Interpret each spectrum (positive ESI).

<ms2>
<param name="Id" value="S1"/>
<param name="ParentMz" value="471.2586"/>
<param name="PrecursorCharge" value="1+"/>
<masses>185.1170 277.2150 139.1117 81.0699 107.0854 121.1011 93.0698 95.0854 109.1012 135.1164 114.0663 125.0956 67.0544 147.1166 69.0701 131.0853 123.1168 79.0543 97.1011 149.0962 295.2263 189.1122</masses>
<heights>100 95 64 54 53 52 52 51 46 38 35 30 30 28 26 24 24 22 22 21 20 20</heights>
<ann>"C10H17O3+" "C18H29O2+" "C9H15O+" "C6H9+" "C8H11+" "C9H13+" "C7H9+" "C7H11+" "C8H13+" "C10H15+" "" "C8H13O+" "C5H7+" "C11H15+" "C5H9+" "C10H11+" "C9H15+" "C6H7+" "C7H13+" "C10H13O+" "C18H31O3+" "C9H17O4+"</ann>
</ms2>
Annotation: The ion is C24H39O9+. Observed at 4.1 min.

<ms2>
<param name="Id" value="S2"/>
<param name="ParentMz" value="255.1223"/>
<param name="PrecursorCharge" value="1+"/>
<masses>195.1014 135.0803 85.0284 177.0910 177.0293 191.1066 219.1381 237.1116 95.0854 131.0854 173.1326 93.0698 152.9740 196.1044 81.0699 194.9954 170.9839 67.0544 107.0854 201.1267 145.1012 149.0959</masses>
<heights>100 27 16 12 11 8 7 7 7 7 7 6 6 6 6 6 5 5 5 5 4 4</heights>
<ann>"C11H15O3+ (loss of C2H4O2)" "C9H11O+" "C4H5O2+" "C11H13O2+ (loss of C2H6O3)" "" "C12H15O2+ (loss of CH2O2 + H2O)" "" "C13H17O4+ (loss of H2O)" "C7H11+" "C10H11+" "" "C7H9+" "" "" "C6H9+" "" "" "C5H7+" "C8H11+" "" "C11H13+" "C10H13O+"</ann>
</ms2>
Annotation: Likely formula C13H18O5 ([M+H]+, ion C13H19O5+). Observed at 4.1 min.
Chance of each structure for C13H18O5 [M+H]+: 3,4-dimethyl-5-carboxyethyl-2-furanbutanoic acid, Cc1c(CCCC(=O)O)oc(CCC(=O)O)c1C (35%); 4-methyl-5-carboxyethyl-2-furanpentanoic acid, Cc1cc(CCCCC(=O)O)oc1CCC(=O)O (10%); none of these (55%)

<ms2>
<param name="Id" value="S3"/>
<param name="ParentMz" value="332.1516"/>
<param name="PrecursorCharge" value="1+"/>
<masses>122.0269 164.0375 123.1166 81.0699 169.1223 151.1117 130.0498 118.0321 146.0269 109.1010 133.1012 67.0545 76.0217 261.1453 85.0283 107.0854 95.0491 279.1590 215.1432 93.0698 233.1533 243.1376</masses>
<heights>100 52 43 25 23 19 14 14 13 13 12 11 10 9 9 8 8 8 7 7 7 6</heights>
<ann>"C3H8NO2S+" "C5H10NO3S+" "C9H15+" "C6H9+" "C10H17O2+" "C10H15O+" "C5H8NO3+" "C4H8NOS+" "C5H8NO2S+" "C8H13+" "C10H13+" "C5H7+" "C2H6NS+" "" "C4H5O2+" "C8H11+" "C6H7O+" "" "" "C7H9+" "C15H21O2+ (loss of H5NO3S)" ""</ann>
</ms2>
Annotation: Likely formula C15H25NO5S ([M+H]+, ion C15H26NO5S+). Likely class: Carboxylic acids and derivatives. Observed at 4.1 min.

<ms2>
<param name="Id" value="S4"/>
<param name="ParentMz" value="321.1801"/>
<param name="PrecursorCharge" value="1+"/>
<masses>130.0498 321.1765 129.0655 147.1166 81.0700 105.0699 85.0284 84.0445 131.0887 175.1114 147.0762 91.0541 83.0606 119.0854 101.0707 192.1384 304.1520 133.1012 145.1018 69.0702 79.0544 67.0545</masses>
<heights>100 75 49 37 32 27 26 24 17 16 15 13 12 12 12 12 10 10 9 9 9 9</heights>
<ann>"C5H8NO3+" "" "C5H9N2O2+" "C11H15+" "C6H9+" "C8H9+" "" "C4H6NO+" "" "C12H15O+" "C5H11N2O3+" "C7H7+" "C4H7N2+" "C9H11+" "C4H9N2O+" "C12H18NO+" "" "C10H13+" "C11H13+" "" "C6H7+" "C5H7+"</ann>
</ms2>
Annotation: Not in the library, but it fragments like FA 10:3 amide of glutamine offset by +26.0157 = +C2H2. Ion C17H25N2O4+, neutral C17H24N2O4. The link is tentative. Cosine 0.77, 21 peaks. Observed at 4.2 min.

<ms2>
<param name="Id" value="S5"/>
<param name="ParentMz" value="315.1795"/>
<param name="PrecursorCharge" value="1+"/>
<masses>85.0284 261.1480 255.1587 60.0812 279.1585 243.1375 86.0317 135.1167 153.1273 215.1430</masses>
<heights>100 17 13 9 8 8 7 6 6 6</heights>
<ann>"C4H5O2+" "C16H21O3+ (loss of 3 H2O)" "C14H23O4+ (loss of C2H4O2)" "" "C16H23O4+ (loss of 2 H2O)" "C16H19O2+ (loss of H8O4)" "" "C10H15+" "C10H17O+" "C15H19O+"</ann>
</ms2>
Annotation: Tentative composition C16H27O6+. Another ion of the same compound would help confirm this. Observed at 4.1 min.

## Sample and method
Source: Homo sapiens
Instrument: Q Exactive
Material: urine
Clinical group: type 1 diabetes, overweight
Method: C18 RP-UHPLC, positive mode, Q Exactive
Dataset: IIN - Seed Urine Data
MassIVE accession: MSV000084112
